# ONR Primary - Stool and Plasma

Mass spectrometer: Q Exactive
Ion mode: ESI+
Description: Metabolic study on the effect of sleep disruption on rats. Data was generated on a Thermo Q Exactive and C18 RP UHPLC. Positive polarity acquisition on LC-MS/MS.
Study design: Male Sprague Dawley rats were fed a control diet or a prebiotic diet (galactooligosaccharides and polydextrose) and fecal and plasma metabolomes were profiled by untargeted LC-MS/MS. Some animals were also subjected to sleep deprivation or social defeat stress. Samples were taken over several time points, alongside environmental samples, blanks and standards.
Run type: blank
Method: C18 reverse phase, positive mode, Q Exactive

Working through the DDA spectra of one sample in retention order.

{"spectrum": 1, "precursor": 219.1013, "rtSeconds": 210, "chargeState": "1+", "mzs": [91.055, 129.070, 131.049, 131.086, 141.070, 157.065, 158.073, 159.080, 161.096, 163.075, 169.064, 170.073, 174.068, 175.075, 186.068, 188.083, 189.091, 190.094, 191.107, 201.091, 202.094, 219.101], "intensities": [3, 14, 3, 23, 15, 16, 7, 26, 3, 2, 11, 5, 44, 11, 10, 3, 98, 7, 7, 38, 2, 100], "label": ["", "C10H9+", "", "C10H11+", "C11H9+", "C11H9O+", "", "C11H11O+", "", "", "C12H9O+", "", "C11H10O2+•", "C11H11O2+", "C12H10O2+•", "", "C12H13O2+", "", "C12H15O2+", "C13H13O2+", "", "C13H15O3+ (precursor)"]}
The ion is C13H15O3+. Confidence 1.00.

{"spectrum": 2, "precursor": 295.1536, "rtSeconds": 212, "chargeState": "1+", "mzs": [105.070, 143.085, 145.101, 157.101, 159.117, 163.075, 171.117, 173.096, 175.076, 175.112, 185.133, 189.127, 193.086, 195.117, 203.143, 213.127, 231.138, 232.142, 249.148, 259.132, 277.144, 295.151], "intensities": [5, 5, 6, 5, 6, 4, 8, 10, 8, 18, 18, 13, 4, 13, 31, 22, 100, 6, 26, 10, 5, 22], "label": ["C8H9+", "C11H11+", "C11H13+", "C12H13+", "C12H15+", "C10H11O2+", "C13H15+", "C12H13O+", "C11H11O2+", "C12H15O+", "C14H17+", "C13H17O+", "", "C15H15+", "C14H19O+", "C15H17O+", "C15H19O2+", "", "", "C16H19O3+", "C16H21O4+", "C16H23O5+ (precursor)"]}
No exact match. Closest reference: 5,8-Dihydroxy-3,5,8-trimethyl-4a,5,6,7,7a,8,9,9a-octahydroazuleno[6,5-b]furan-2(4H)-one, CC1=C2CC3C(CCC3(C)O)C(C)(O)CC2OC1=O ([M+H]+ 267.1591), shifted by +27.9949 (+CO). Formula C16H22O5, [M+H]+. The formula is firmer than the structure.

{"spectrum": 3, "precursor": 371.1483, "rtSeconds": 214, "chargeState": "1+", "mzs": [107.049, 128.071, 147.044, 148.048, 161.060, 167.070, 175.075, 177.055, 181.050, 183.029, 187.075, 191.070, 199.075, 217.086, 261.091, 269.082, 289.086, 306.908, 321.114, 339.122, 353.140, 371.145], "intensities": [10, 8, 43, 7, 15, 100, 30, 9, 8, 11, 11, 21, 9, 7, 12, 14, 10, 7, 7, 10, 9, 10], "label": ["C7H7O+", "", "C9H7O2+", "", "C10H9O2+", "C9H11O3+", "C11H11O2+", "C10H9O3+", "C9H9O4+", "C8H7O5+", "C12H11O2+", "C11H11O3+", "C13H11O2+", "C13H13O3+", "C18H13O2+", "C16H13O4+", "C19H13O3+", "", "", "C20H19O5+", "C21H21O5+", ""]}
The ion is C21H23O6+. Confidence 0.99.

{"spectrum": 4, "precursor": 547.1786, "rtSeconds": 214, "chargeState": "1+", "mzs": [124.958, 137.060, 165.054, 207.065, 299.239, 353.099, 354.105, 369.130, 385.076, 385.126, 386.129, 407.176, 547.178], "intensities": [4, 7, 5, 4, 5, 47, 5, 17, 6, 100, 8, 4, 88], "label": ["", "C8H9O2+", "C9H9O3+", "C11H11O4+", "", "C18H18NaO6+", "", "C19H22NaO6+", "C16H17O11+", "C19H22NaO7+", "", "", "C25H32NaO12+ (precursor)"]}
Likely formula C25H32O12 ([M+Na]+, ion C25H32NaO12+). Confidence 0.96.
Chance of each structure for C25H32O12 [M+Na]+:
- Ligstroside, CC=C1C(OC2OC(CO)C(O)C(O)C2O)OC=C(C(=O)OC)C1CC(=O)OCCc1ccc(O)cc1: 0.50
- CC=C1C(OC2OC(CO)C(O)C(O)C2O)OC=C(C(=O)OC)C1CC(=O)Oc1ccccc1CCO: 0.04
- none of these: 0.46

{"spectrum": 5, "precursor": 331.1537, "rtSeconds": 214, "chargeState": "1+", "mzs": [91.055, 119.049, 137.060, 149.060, 151.075, 157.064, 161.060, 163.075, 189.091, 195.081, 221.096, 223.075, 227.107, 253.086, 253.122, 255.101, 267.174, 285.113, 285.185, 287.127, 313.179, 331.153], "intensities": [13, 11, 61, 17, 100, 11, 9, 27, 32, 15, 9, 13, 31, 17, 19, 32, 14, 17, 22, 32, 9, 16], "label": ["C7H7+", "C8H7O+", "C8H9O2+", "C9H9O2+", "C9H11O2+", "C11H9O+", "C10H9O2+", "C10H11O2+", "C12H13O2+", "C14H11O+", "C16H13O+", "", "C15H15O2+", "C16H13O3+", "C17H17O2+", "C16H15O3+", "", "C17H17O4+", "", "C17H19O4+", "", "C19H23O5+ (precursor)"]}
The ion is C19H23O5+. Confidence 1.00.

{"spectrum": 6, "precursor": 655.2367, "rtSeconds": 214, "chargeState": "1+", "mzs": [63.941, 100.863, 123.101, 205.047, 206.051, 218.055, 232.070, 245.078, 246.816, 415.136, 429.153, 655.235], "intensities": [6, 5, 6, 100, 9, 15, 18, 11, 6, 17, 25, 14], "label": ["", "", "", "C9H10NaO4+", "", "C10H11NaO4+•", "C11H13NaO4+•", "C12H14NaO4+", "", "C20H24NaO8+", "C21H26NaO8+", "C32H40NaO13+ (precursor)"]}
Likely formula C32H40O13 ([M+Na]+, ion C32H40NaO13+). Confidence 0.97.
Chance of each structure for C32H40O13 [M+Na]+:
- COc1cc(C(O)C(CO)Oc2c(OC)cc(C(O)C(CO)Oc3c(OC)cc(C=CCO)cc3OC)cc2OC)ccc1O (in silico): 0.08
- COc1cc(C(O)C(CO)Oc2c(OC)cc(C=CCO)cc2OC)ccc1OC(CO)C(O)c1cc(OC)c(O)c(OC)c1 (in silico): 0.03
- none of these: 0.89

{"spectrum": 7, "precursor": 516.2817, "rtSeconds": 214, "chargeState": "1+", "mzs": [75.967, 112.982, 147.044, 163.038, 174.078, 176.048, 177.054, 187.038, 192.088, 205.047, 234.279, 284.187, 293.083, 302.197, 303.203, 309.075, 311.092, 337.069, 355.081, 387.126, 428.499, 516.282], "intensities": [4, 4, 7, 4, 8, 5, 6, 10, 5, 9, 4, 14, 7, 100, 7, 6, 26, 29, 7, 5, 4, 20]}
Not annotated.

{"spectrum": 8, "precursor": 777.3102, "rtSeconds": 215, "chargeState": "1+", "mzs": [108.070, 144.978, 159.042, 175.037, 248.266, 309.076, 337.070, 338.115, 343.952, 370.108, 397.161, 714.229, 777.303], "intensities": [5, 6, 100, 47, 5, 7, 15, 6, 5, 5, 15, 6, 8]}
Unassigned.

{"spectrum": 9, "precursor": 327.1226, "rtSeconds": 216, "chargeState": "1+", "mzs": [137.060, 147.044, 163.075, 175.076, 188.047, 197.012, 203.070, 221.059, 225.091, 235.075, 249.090, 251.069, 253.086, 267.101, 277.085, 285.112, 294.088, 295.097, 305.033, 309.109, 323.043, 327.122], "intensities": [24, 5, 7, 5, 5, 8, 21, 8, 18, 6, 7, 5, 8, 13, 14, 14, 5, 13, 8, 15, 6, 100], "label": ["C8H9O2+", "C9H7O2+", "C10H11O2+", "C11H11O2+", "C11H8O3+•", "", "C12H11O3+", "C15H9O2+", "C15H13O2+", "C16H11O2+", "", "", "C16H13O3+", "C17H15O3+", "", "C17H17O4+", "", "C18H15O4+", "", "", "", "C19H19O5+ (precursor)"]}
The ion is C19H19O5+. Confidence 1.00.

{"spectrum": 10, "precursor": 523.1776, "rtSeconds": 218, "chargeState": "1+", "mzs": [91.897, 105.033, 112.925, 119.049, 137.060, 147.044, 148.047, 185.042, 215.274, 216.076, 217.083, 267.084, 329.084, 379.138, 461.177, 463.159, 523.179], "intensities": [7, 5, 4, 4, 15, 19, 5, 8, 4, 27, 12, 5, 22, 9, 14, 7, 100], "label": ["", "C7H5O+", "", "C8H7O+", "C8H9O2+", "C9H7O2+", "", "C6H10NaO5+", "", "C11H13NaO3+•", "C11H14NaO3+", "C11H16NaO6+", "C12H18NaO9+", "C17H24NaO8+", "C22H30NaO9+", "C21H28NaO10+", "C23H32NaO12+ (precursor)"]}
Likely formula C23H32O12 ([M+Na]+, ion C23H32NaO12+). Confidence 0.94.
Chance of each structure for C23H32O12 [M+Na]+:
- CC=Cc1cc(OC)c(OC2OC(COC(=O)CC(C)(O)CC(=O)O)C(O)C(O)C2O)c(OC)c1 (in silico): 0.17
- none of these: 0.83

{"spectrum": 11, "precursor": 237.1484, "rtSeconds": 219, "chargeState": "1+", "mzs": [81.070, 93.070, 97.065, 105.070, 107.086, 111.044, 119.086, 121.101, 131.086, 139.075, 145.101, 155.086, 157.101, 159.117, 173.132, 177.128, 183.116, 191.023, 191.144, 201.128, 219.138, 237.146], "intensities": [12, 30, 8, 13, 9, 14, 15, 81, 11, 12, 8, 10, 29, 69, 18, 8, 23, 8, 12, 34, 100, 40], "label": ["C6H9+", "C7H9+", "", "C8H9+", "C8H11+", "", "C9H11+", "C9H13+", "C10H11+", "", "C11H13+", "", "C12H13+", "C12H15+", "C13H17+", "C12H17O+", "", "", "C13H19O+", "C14H17O+", "C14H19O2+", ""]}
Level 3: related to the [M+H]+ ion of Haageanolide, C=C1C(=O)OC2C=C(C)CCC=C(C)C(O)CC12, with -C (-12.0000 Da). Ion C14H21O3+, neutral C14H20O3. The scaffold is a hypothesis.

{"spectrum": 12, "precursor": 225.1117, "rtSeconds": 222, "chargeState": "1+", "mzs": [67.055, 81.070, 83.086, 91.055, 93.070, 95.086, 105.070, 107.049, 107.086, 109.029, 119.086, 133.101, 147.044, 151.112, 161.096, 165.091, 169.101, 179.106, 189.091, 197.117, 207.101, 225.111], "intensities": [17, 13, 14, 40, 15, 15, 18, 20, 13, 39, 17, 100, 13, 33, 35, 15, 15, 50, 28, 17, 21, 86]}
No annotation.

{"spectrum": 13, "precursor": 139.1117, "rtSeconds": 222, "chargeState": "1+", "mzs": [55.019, 55.055, 56.966, 67.055, 69.034, 69.071, 71.050, 74.097, 79.055, 81.070, 83.050, 93.070, 95.086, 97.065, 97.102, 103.054, 111.117, 116.973, 121.029, 121.065, 121.101, 139.112], "intensities": [5, 15, 25, 12, 4, 45, 9, 31, 16, 31, 12, 46, 36, 19, 7, 5, 4, 6, 12, 15, 33, 100], "label": ["C3H3O+", "C4H7+", "", "C5H7+", "C4H5O+", "C5H9+", "C4H7O+", "", "C6H7+", "C6H9+", "C5H7O+", "C7H9+", "C7H11+", "C6H9O+", "C7H13+", "", "C8H15+", "", "", "", "C9H13+", "C9H15O+ (precursor)"]}
The ion is C9H15O+. Confidence 1.00.

{"spectrum": 14, "precursor": 283.0964, "rtSeconds": 222, "chargeState": "1+", "mzs": [69.034, 107.050, 121.028, 131.049, 137.060, 139.039, 159.044, 161.060, 177.055, 179.162, 189.055, 195.080, 205.064, 207.065, 223.076, 238.210, 241.074, 251.070, 259.085, 265.086, 277.096, 283.096], "intensities": [11, 31, 100, 15, 14, 14, 23, 10, 11, 15, 24, 11, 11, 12, 23, 14, 20, 11, 34, 20, 32, 61], "label": ["C4H5O+", "C7H7O+", "C7H5O2+", "C9H7O+", "C8H9O2+", "C7H7O3+", "C10H7O2+", "C10H9O2+", "C10H9O3+", "", "C11H9O3+", "C14H11O+", "C15H9O+", "C11H11O4+", "C15H11O2+", "", "", "C16H11O3+", "", "C17H13O3+", "", "C17H15O4+ (precursor)"]}
The ion is C17H15O4+. Confidence 0.98.
Chance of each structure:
- 3-[(3-hydroxy-4-methoxyphenyl)methylidene]chromen-4-one, COc1ccc(C=C2COc3ccccc3C2=O)cc1O as [M+H]+: 0.07
- 3-[(4-hydroxy-3-methoxyphenyl)methylidene]chromen-4-one, COc1cc(C=C2COc3ccccc3C2=O)ccc1O as [M+H]+: 0.05
- 3-(4-hydroxy-3-methoxyphenyl)prop-2-enyl 2-hydroxybenzoate, COc1cc(C=CCOC(=O)c2ccccc2O)ccc1O as [M+H-H2O]+: 0.04
- none of these: 0.84

{"spectrum": 15, "precursor": 257.0807, "rtSeconds": 223, "chargeState": "1+", "mzs": [95.086, 103.055, 107.050, 131.049, 131.086, 140.068, 145.101, 151.039, 153.018, 155.086, 171.029, 171.117, 173.059, 183.117, 191.102, 197.059, 201.020, 211.148, 225.055, 229.038, 229.086, 257.080], "intensities": [3, 4, 3, 32, 3, 2, 3, 3, 52, 3, 20, 3, 3, 3, 3, 4, 2, 10, 4, 3, 4, 100], "label": ["", "C8H7+", "C7H7O+", "C9H7O+", "", "", "", "C8H7O3+", "C7H5O4+", "C12H11+", "", "", "C11H9O2+", "", "", "C13H9O2+", "", "", "C14H9O3+", "", "C14H13O3+", "C15H13O4+ (precursor)"]}
Likely formula C15H12O4 ([M+H]+, ion C15H13O4+). Confidence 0.95.
Chance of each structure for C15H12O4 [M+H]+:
- Pinocembrin, O=C1CC(c2ccccc2)Oc2cc(O)cc(O)c21: 0.47
- Pinocembrin chalcone, O=C(C=Cc1ccccc1)c1c(O)cc(O)cc1O: 0.08
- none of these: 0.45

{"spectrum": 16, "precursor": 155.1066, "rtSeconds": 224, "chargeState": "1+", "mzs": [55.055, 67.055, 69.071, 71.050, 71.086, 72.938, 81.034, 81.070, 85.029, 90.948, 91.055, 93.070, 95.050, 95.086, 99.045, 99.081, 109.101, 113.964, 119.086, 131.974, 137.096, 155.107], "intensities": [24, 76, 13, 25, 44, 31, 17, 13, 32, 15, 11, 19, 18, 100, 10, 20, 99, 56, 12, 35, 16, 15], "label": ["C4H7+", "C5H7+", "C5H9+", "C4H7O+", "C5H11+", "", "C5H5O+", "C6H9+", "C4H5O2+", "", "C7H7+", "C7H9+", "C6H7O+", "C7H11+", "C5H7O2+", "C6H11O+", "C8H13+", "", "C9H11+", "", "C9H13O+", "C9H15O2+ (precursor)"]}
The ion is C9H15O2+. Confidence 1.00.
Chance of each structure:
- 5-pentyl-3H-furan-2-one, CCCCCC1=CCC(=O)O1 as [M+H]+: 0.10
- 4-oxononanoic acid, CCCCCC(=O)CCC(=O)O as [M+H-H2O]+: 0.06
- none of these: 0.84

{"spectrum": 17, "precursor": 653.2206, "rtSeconds": 224, "chargeState": "1+", "mzs": [110.914, 166.108, 175.037, 189.052, 205.047, 230.055, 232.072, 331.079, 362.319, 415.135, 429.150, 456.140, 653.221], "intensities": [6, 7, 9, 8, 100, 18, 8, 7, 8, 8, 8, 11, 21], "label": ["", "", "C8H8NaO3+", "C9H10NaO3+", "C9H10NaO4+", "C11H11NaO4+•", "", "C15H16NaO7+", "", "", "", "C22H25NaO9+•", "C32H38NaO13+ (precursor)"]}
Likely formula C32H38O13 ([M+Na]+, ion C32H38NaO13+). Confidence 0.94.

{"spectrum": 18, "precursor": 433.1497, "rtSeconds": 227, "chargeState": "1+", "mzs": [101.907, 107.050, 133.065, 137.060, 155.070, 161.059, 167.070, 181.049, 182.052, 183.065, 193.086, 207.065, 221.081, 249.076, 269.145, 273.806, 403.138, 404.139], "intensities": [3, 13, 4, 3, 3, 7, 23, 100, 5, 6, 12, 4, 43, 14, 3, 3, 38, 3], "label": ["", "C7H7O+", "C9H9O+", "", "", "C10H9O2+", "C9H11O3+", "C9H9O4+", "", "C9H11O4+", "C11H13O3+", "", "C12H13O4+", "C13H13O5+", "", "", "C21H23O8+", ""]}
Likely formula C22H24O9 ([M+H]+, ion C22H25O9+). Confidence 0.86.
Chance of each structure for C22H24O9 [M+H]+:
- C=C(C(=O)c1cc(OC)c(O)c(OC)c1)C(CO)C(=O)c1cc(OC)c(O)c(OC)c1: 0.18
- COc1cc(C2OC(=O)C3C(c4cc(OC)c(O)c(OC)c4)OCC23)cc(OC)c1O (in silico): 0.09
- none of these: 0.73

{"spectrum": 19, "precursor": 607.2156, "rtSeconds": 227, "chargeState": "1+", "mzs": [175.037, 177.052, 205.047, 217.047, 232.070, 361.102, 363.120, 365.100, 377.100, 379.116, 380.123, 381.129, 392.123, 393.127, 395.110, 396.113, 410.133, 411.138, 423.143, 443.130, 577.205, 607.215], "intensities": [3, 3, 4, 4, 9, 7, 4, 3, 7, 3, 10, 7, 20, 3, 15, 3, 76, 13, 4, 2, 3, 100], "label": ["", "C8H10NaO3+", "C9H10NaO4+", "C10H10NaO4+", "", "", "", "", "C20H18NaO6+", "C20H20NaO6+", "C20H21NaO6+•", "", "C21H21NaO6+•", "", "C20H20NaO7+", "", "C21H23NaO7+•", "", "C22H24NaO7+", "", "", "C31H36NaO11+ (precursor)"]}
Likely formula C31H36O11 ([M+Na]+, ion C31H36NaO11+). Confidence 0.96.
Chance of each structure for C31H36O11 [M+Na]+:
- buddlenol B, COc1cc(C(O)C(CO)Oc2c(OC)cc(C3Oc4c(OC)cc(C=CCO)cc4C3CO)cc2OC)ccc1O: 0.47
- none of these: 0.53

{"spectrum": 20, "precursor": 375.2140, "rtSeconds": 228, "chargeState": "1+", "mzs": [151.039, 167.070, 339.193, 357.203, 358.207, 371.138, 375.214], "intensities": [1, 3, 6, 52, 5, 1, 100], "label": ["", "C9H11O3+", "", "C20H30NaO4+", "", "", "C20H32NaO5+ (precursor)"]}
Likely formula C20H32O5 ([M+Na]+, ion C20H32NaO5+). Confidence 0.99.
Chance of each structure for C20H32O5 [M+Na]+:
- Prostaglandin E2, CCCCCC(O)C=CC1C(O)CC(=O)C1CC=CCCCC(=O)O: 0.14
- PGI2, CCCCCC(O)C=CC1C(O)CC2OC(=CCCCC(=O)O)CC21: 0.11
- CC1=CC(=O)CC(C)(O)C2C(O)CC(C)(O)C2C(=O)C(C(C)C)CC1: 0.05
- none of these: 0.70

{"spectrum": 21, "precursor": 359.1486, "rtSeconds": 228, "chargeState": "1+", "mzs": [107.049, 121.029, 153.055, 221.096, 238.099, 240.078, 253.086, 253.122, 254.091, 266.093, 281.081, 281.117, 283.097, 299.127, 309.112, 313.107, 313.143, 327.122, 328.128, 331.155, 341.138, 359.148], "intensities": [8, 28, 10, 8, 7, 18, 50, 19, 11, 7, 9, 15, 17, 27, 15, 27, 17, 100, 14, 9, 12, 50], "label": ["C7H7O+", "C7H5O2+", "C8H9O3+", "C16H13O+", "", "C15H12O3+•", "C16H13O3+", "C17H17O2+", "", "", "C17H13O4+", "C18H17O3+", "C17H15O4+", "C18H19O4+", "C19H17O4+", "C18H17O5+", "", "C19H19O5+", "", "C19H23O5+", "C20H21O5+", "C20H23O6+ (precursor)"]}
Likely formula C20H22O6 ([M+H]+, ion C20H23O6+). Likely class: 2-arylbenzofuran flavonoids. Confidence 0.98.
Chance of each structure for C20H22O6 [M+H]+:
- COc1cc(-c2cc3cc(CCCO)cc(OC)c3o2)cc(OC)c1O: 0.49
- none of these: 0.51

{"spectrum": 22, "precursor": 339.1227, "rtSeconds": 228, "chargeState": "1+", "mzs": [81.034, 85.029, 145.028, 161.059, 177.055, 219.080, 220.088, 229.086, 236.083, 247.075, 251.106, 264.078, 265.084, 278.093, 279.101, 293.080, 307.096, 308.103, 311.127, 321.095, 324.099, 339.122], "intensities": [14, 8, 28, 9, 100, 11, 10, 38, 15, 11, 49, 43, 8, 11, 32, 8, 88, 22, 17, 11, 8, 61], "label": ["C5H5O+", "C4H5O2+", "C9H5O2+", "C10H9O2+", "C10H9O3+", "C16H11O+", "C16H12O+•", "C14H13O3+", "C16H12O2+•", "C17H11O2+", "C17H15O2+", "C17H12O3+•", "", "", "C18H15O3+", "", "C19H15O4+", "", "C19H19O4+", "", "", "C20H19O5+ (precursor)"]}
The ion is C20H19O5+. May be an in-source fragment. Confidence 1.00.

{"spectrum": 23, "precursor": 389.1592, "rtSeconds": 229, "chargeState": "1+", "mzs": [55.019, 107.050, 131.049, 137.060, 149.060, 157.065, 163.075, 167.070, 175.075, 177.055, 181.049, 182.053, 189.091, 209.081, 217.085, 277.086, 309.112, 327.193, 339.123, 371.146, 371.186, 389.157], "intensities": [32, 8, 11, 21, 8, 8, 13, 28, 13, 57, 100, 4, 13, 61, 9, 10, 5, 5, 11, 6, 20, 20], "label": ["C3H3O+", "C7H7O+", "C9H7O+", "C8H9O2+", "C9H9O2+", "C11H9O+", "C10H11O2+", "C9H11O3+", "C11H11O2+", "C10H9O3+", "C9H9O4+", "", "C12H13O2+", "C11H13O4+", "", "C18H13O3+", "C19H17O4+", "", "C20H19O5+", "", "", "C21H25O7+ (precursor)"]}
Likely formula C21H24O7 ([M+H]+, ion C21H25O7+). Confidence 0.74.
Chance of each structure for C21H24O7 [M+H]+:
- Medioresil, COc1cc(C2OCC3C(c4cc(OC)c(O)c(OC)c4)OCC23)ccc1O: 0.12
- COc1cc(CC2COCC2C(=O)c2cc(OC)c(O)c(OC)c2)ccc1O (in silico): 0.11
- none of these: 0.77

{"spectrum": 24, "precursor": 521.1802, "rtSeconds": 231, "chargeState": "1+", "mzs": [104.979, 107.050, 121.029, 137.060, 147.043, 167.070, 201.856, 229.086, 231.101, 263.109, 291.102, 293.714, 319.097, 323.127, 337.107, 350.271, 351.122, 368.125, 383.149, 383.195, 384.153, 415.506], "intensities": [5, 15, 55, 11, 8, 19, 7, 23, 12, 7, 12, 8, 6, 7, 11, 7, 12, 15, 100, 9, 11, 7], "label": ["", "C7H7O+", "C7H5O2+", "C8H9O2+", "C9H7O2+", "C9H11O3+", "", "C14H13O3+", "C14H15O3+", "", "C19H15O3+", "", "C20H15O4+", "", "C20H17O5+", "", "", "C21H20O6+•", "C22H23O6+", "", "", ""]}
The ion is C29H29O9+. Confidence 0.93.

{"spectrum": 25, "precursor": 485.1419, "rtSeconds": 231, "chargeState": "1+", "mzs": [79.055, 85.029, 107.049, 108.053, 129.031, 147.043, 177.055, 185.042, 217.047, 218.050, 235.058, 291.084, 323.088, 379.100, 441.152, 485.142], "intensities": [1, 1, 29, 1, 27, 1, 1, 20, 15, 1, 1, 3, 2, 2, 4, 100], "label": ["", "", "C7H7O+", "", "C7H6NaO+", "", "", "C6H10NaO5+", "C10H10NaO4+", "", "", "C13H16NaO6+", "C17H16NaO5+", "C16H20NaO9+", "C22H26NaO8+", "C23H26NaO10+ (precursor)"]}
Likely formula C23H26O10 ([M+Na]+, ion C23H26NaO10+). Confidence 0.99.
Chance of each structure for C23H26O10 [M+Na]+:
- Populoside c, COc1cc(C=CC(=O)OCc2ccccc2OC2OC(CO)C(O)C(O)C2O)ccc1O: 0.10
- none of these: 0.90
